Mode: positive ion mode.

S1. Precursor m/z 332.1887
m/z 233.127 intensiteit 4
m/z 223.075 intensiteit 3
m/z 150.058 intensiteit 100 "C5H12NO2S+"
m/z 147.116 intensiteit 32 "C11H15+"
m/z 146.045 intensiteit 12
m/z 133.032 intensiteit 76 "C5H9O2S+"
m/z 130.086 intensiteit 3
m/z 128.034 intensiteit 4
m/z 123.116 intensiteit 15 "C9H15+"
m/z 121.101 intensiteit 5 "C9H13+"
m/z 119.085 intensiteit 11 "C9H11+"
m/z 107.085 intensiteit 4 "C8H11+"
m/z 105.070 intensiteit 9 "C8H9+"
m/z 104.053 intensiteit 63 "C4H10NS+"
m/z 102.055 intensiteit 32 "C4H8NO2+"
m/z 97.065 intensiteit 3 "C6H9O+"
m/z 95.086 intensiteit 8 "C7H11+"
m/z 93.070 intensiteit 5 "C7H9+"
m/z 91.054 intensiteit 3 "C7H7+"
m/z 86.097 intensiteit 9
m/z 84.081 intensiteit 14
m/z 81.070 intensiteit 26 "C6H9+"
m/z 74.060 intensiteit 13
m/z 70.065 intensiteit 8
m/z 69.070 intensiteit 3 "C5H9+"
m/z 67.054 intensiteit 9 "C5H7+"
m/z 61.011 intensiteit 4 "C2H5S+"
m/z 56.050 intensiteit 24 "C3H6N+"
Call: Level 3: related to the [M+H]+ ion of 3-hydroxydecanoyl methionine, CCCCCCCC(O)CC(=O)NC(CCSC)C(=O)O, with +C (+12.0000 Da). So [M+H]+ of C16H29NO4S. The formula is firmer than the structure. Retention time: 154 s.

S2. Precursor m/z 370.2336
m/z 370.233 intensiteit 100 "C18H32N3O5+ precursor"
m/z 326.246 intensiteit 2
m/z 325.229 intensiteit 2
m/z 324.228 intensiteit 23 "C17H30N3O3+ loss of CH2O2"
m/z 156.077 intensiteit 22 "C6H10N3O2+"
m/z 113.071 intensiteit 1
m/z 112.087 intensiteit 4 "C5H10N3+"
m/z 111.074 intensiteit 1
m/z 111.055 intensiteit 1
m/z 110.071 intensiteit 53 "C5H8N3+"
m/z 95.085 intensiteit 1
m/z 95.060 intensiteit 7 "C5H7N2+"
m/z 93.045 intensiteit 1
m/z 86.096 intensiteit 1
m/z 84.081 intensiteit 2 "C5H10N+"
m/z 83.060 intensiteit 3 "C4H7N2+"
m/z 81.070 intensiteit 1
m/z 70.065 intensiteit 1
Call: Tentative composition C18H32N3O5+. Confidence 0.84. Retention time: 155 s.

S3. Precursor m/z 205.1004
m/z 205.100 intensiteit 12 "C8H17N2O2S+ precursor"
m/z 188.073 intensiteit 4
m/z 177.127 intensiteit 3
m/z 163.112 intensiteit 3
m/z 160.120 intensiteit 9
m/z 159.117 intensiteit 5
m/z 149.096 intensiteit 3
m/z 149.074 intensiteit 33 "C5H13N2OS+ loss of C3H4O"
m/z 145.101 intensiteit 6
m/z 134.063 intensiteit 8 "C5H12NOS+ loss of C3H5NO"
m/z 132.048 intensiteit 16 "C5H10NOS+ loss of C3H7NO"
m/z 131.085 intensiteit 3
m/z 131.064 intensiteit 9 "C5H11N2S+ loss of C3H6O2"
m/z 128.071 intensiteit 100 "C6H10NO2+ loss of C2H7NS"
m/z 120.089 intensiteit 3
m/z 120.048 intensiteit 7 "C4H10NOS+ loss of C4H7NO"
m/z 119.085 intensiteit 5
m/z 117.037 intensiteit 11 "C5H9OS+ loss of C3H8N2O"
m/z 114.037 intensiteit 8 "C5H8NS+ loss of C3H9NO2"
m/z 107.085 intensiteit 4
m/z 105.070 intensiteit 4
m/z 102.037 intensiteit 11 "C4H8NS+"
m/z 95.086 intensiteit 3
m/z 86.060 intensiteit 14 "C4H8NO+"
m/z 81.070 intensiteit 3
m/z 78.037 intensiteit 9 "C2H8NS+"
m/z 72.045 intensiteit 12 "C3H6NO+"
m/z 57.034 intensiteit 11 "C3H5O+"
Call: Ion C8H17N2O2S+, likely [M+H]+ of C8H16N2O2S; structure open. Class: Carboxylic acids and derivatives. Confidence 0.92. Retention time: 177 s.
Ranked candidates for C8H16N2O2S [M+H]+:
- CCC(=O)NCCC(=O)NCCS (in silico), p=10%
- not listed, p=90%

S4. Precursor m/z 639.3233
m/z 470.226 intensiteit 7
m/z 359.183 intensiteit 9 "C16H27N2O7+"
m/z 341.172 intensiteit 14 "C16H25N2O6+"
m/z 331.187 intensiteit 13 "C15H27N2O6+"
m/z 323.159 intensiteit 38 "C16H23N2O5+"
m/z 313.176 intensiteit 33 "C15H25N2O5+"
m/z 295.165 intensiteit 59 "C15H23N2O4+"
m/z 293.148 intensiteit 32 "C15H21N2O4+"
m/z 279.134 intensiteit 31 "C14H19N2O4+"
m/z 269.151 intensiteit 21
m/z 265.154 intensiteit 45 "C14H21N2O3+"
m/z 263.139 intensiteit 92 "C14H19N2O3+"
m/z 261.124 intensiteit 8 "C14H17N2O3+"
m/z 251.138 intensiteit 45 "C13H19N2O3+"
m/z 236.113 intensiteit 13 "C9H18NO6+"
m/z 233.165 intensiteit 6 "C14H21N2O+"
m/z 221.129 intensiteit 27 "C12H17N2O2+"
m/z 218.103 intensiteit 14 "C9H16NO5+"
m/z 200.092 intensiteit 12 "C9H14NO4+"
m/z 187.143 intensiteit 13 "C9H19N2O2+"
m/z 182.081 intensiteit 6 "C9H12NO3+"
m/z 169.133 intensiteit 12 "C9H17N2O+"
m/z 152.070 intensiteit 6 "C8H10NO2+"
m/z 120.081 intensiteit 59 "C8H10N+"
m/z 116.071 intensiteit 100 "C5H10NO2+"
m/z 110.071 intensiteit 6 "C5H8N3+"
m/z 86.096 intensiteit 41 "C5H12N+"
m/z 70.065 intensiteit 26 "C4H8N+"
Call: Ion C30H47N4O11+, likely [M+H]+ of C30H46N4O11; structure open. Confidence 0.95. Retention time: 182 s.
Ranked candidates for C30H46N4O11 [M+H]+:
- CC(C)CC(NC(=O)C(NCC(=O)C(O)C(O)C(O)CO)C(C)O)C(=O)NC(Cc1ccccc1)C(=O)N1CCCC1C(=O)O (in silico), p=18%
- not listed, p=82%

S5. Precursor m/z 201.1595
m/z 201.159 intensiteit 100 "C10H21N2O2+ precursor"
m/z 183.149 intensiteit 23 "C10H19N2O+ loss of H2O"
m/z 183.120 intensiteit 1
m/z 173.128 intensiteit 2 "C8H17N2O2+ loss of C2H4"
m/z 165.139 intensiteit 18 "C10H17N2+ loss of 2 H2O"
m/z 156.137 intensiteit 2 "C9H18NO+ loss of CH3NO"
m/z 155.975 intensiteit 2
m/z 139.123 intensiteit 5 "C8H15N2+ loss of C2H6O2"
m/z 139.111 intensiteit 5 "C9H15O+ loss of CH6N2O"
m/z 138.127 intensiteit 8 "C9H16N+ loss of CH5NO2"
m/z 130.889 intensiteit 1
m/z 121.102 intensiteit 1 "C9H13+ loss of CH8N2O2"
m/z 115.976 intensiteit 2
m/z 114.083 intensiteit 1
m/z 95.085 intensiteit 2 "C7H11+"
m/z 86.096 intensiteit 5 "C5H12N+"
m/z 84.081 intensiteit 2 "C5H10N+"
m/z 83.050 intensiteit 2 "C5H7O+"
m/z 81.070 intensiteit 2 "C6H9+"
m/z 81.045 intensiteit 3 "C4H5N2+"
m/z 69.070 intensiteit 9 "C5H9+"
m/z 67.054 intensiteit 1 "C5H7+"
m/z 61.890 intensiteit 1
Call: Ion C10H21N2O2+, likely [M+H]+ of C10H20N2O2; structure open. Confidence 0.84. Retention time: 138 s.

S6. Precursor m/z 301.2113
m/z 301.211 intensiteit 100 "C15H29N2O4+ precursor"
m/z 259.202 intensiteit 11 "C13H27N2O3+ loss of C2H2O"
m/z 255.113 intensiteit 2
m/z 241.190 intensiteit 25 "C13H25N2O2+ loss of C2H4O2"
m/z 196.169 intensiteit 62 "C12H22NO+"
m/z 195.187 intensiteit 3
m/z 189.124 intensiteit 3
m/z 178.158 intensiteit 2
m/z 172.097 intensiteit 3 "C8H14NO3+"
m/z 142.123 intensiteit 5
m/z 130.086 intensiteit 32 "C6H12NO2+"
m/z 129.102 intensiteit 5
m/z 128.070 intensiteit 3
m/z 126.091 intensiteit 4 "C7H12NO+"
m/z 112.075 intensiteit 3
m/z 95.086 intensiteit 4
m/z 86.096 intensiteit 5 "C5H12N+"
m/z 84.081 intensiteit 52 "C5H10N+"
m/z 72.081 intensiteit 2
m/z 70.065 intensiteit 12
Call: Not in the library, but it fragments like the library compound (CCCNCCCCC(NC(C)=O)C(=O)O) offset by +70.0419 = +C4H6O. So [M+H]+ of C15H28N2O4. The link is tentative. Retention time: 148 s.

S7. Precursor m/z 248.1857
m/z 248.186 intensiteit 100 "C12H26NO4+ precursor"
m/z 230.174 intensiteit 49 "C12H24NO3+ loss of H2O"
m/z 213.148 intensiteit 8 "C12H21O3+ loss of H2O + NH3"
m/z 212.164 intensiteit 66 "C12H22NO2+ loss of 2 H2O"
m/z 195.138 intensiteit 11 "C12H19O2+ loss of 2 H2O + NH3"
m/z 194.155 intensiteit 8 "C12H20NO+ loss of 3 H2O"
m/z 182.153 intensiteit 10 "C11H20NO+ loss of CH6O3"
m/z 160.085 intensiteit 8
m/z 142.123 intensiteit 7 "C8H16NO+"
m/z 135.045 intensiteit 9
m/z 122.883 intensiteit 6
m/z 107.050 intensiteit 7 "C7H7O+"
m/z 97.065 intensiteit 10 "C6H9O+"
m/z 95.086 intensiteit 15 "C7H11+"
m/z 93.070 intensiteit 8 "C7H9+"
m/z 91.909 intensiteit 8
m/z 86.097 intensiteit 10 "C5H12N+"
m/z 84.081 intensiteit 14 "C5H10N+"
m/z 76.040 intensiteit 8 "C2H6NO2+"
m/z 74.061 intensiteit 39 "C3H8NO+"
m/z 69.070 intensiteit 7 "C5H9+"
m/z 56.990 intensiteit 5
m/z 56.050 intensiteit 8 "C3H6N+"
m/z 55.055 intensiteit 7 "C4H7+"
Call: Ion C12H26NO4+, likely [M+H]+ of C12H25NO4; structure open. Confidence 0.81. Retention time: 132 s.

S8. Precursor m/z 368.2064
m/z 368.207 intensiteit 100 "C19H30NO6+ precursor"
m/z 268.153 intensiteit 11 "C14H22NO4+"
m/z 250.144 intensiteit 6 "C14H20NO3+"
m/z 232.134 intensiteit 3 "C14H18NO2+"
m/z 223.121 intensiteit 2 "C12H17NO3+•"
m/z 110.071 intensiteit 2
m/z 101.059 intensiteit 5 "C5H9O2+"
m/z 86.096 intensiteit 2 "C5H12N+"
m/z 84.081 intensiteit 6 "C5H10N+"
m/z 70.065 intensiteit 2 "C4H8N+"
m/z 55.055 intensiteit 2 "C4H7+"
Call: Tentative composition C19H30NO6+. Another ion of the same compound would help confirm this. Confidence 0.67. Retention time: 130 s.

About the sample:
Organism: Mus musculus
MS platform: Q Exactive
Study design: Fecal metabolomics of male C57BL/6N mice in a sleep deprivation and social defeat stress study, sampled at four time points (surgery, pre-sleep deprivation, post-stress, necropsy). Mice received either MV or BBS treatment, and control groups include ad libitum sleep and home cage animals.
Strain: C57BL/6N
Method: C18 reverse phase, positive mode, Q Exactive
Latitude and longitude as deposited: 42.06 N, 87.67 W
Sleep: sleep deprivation
Time: surgery
Treatment: BBS (control)
Extract: methanol-water (1:1)
Material: stool
Project: ONR Primary - Stool
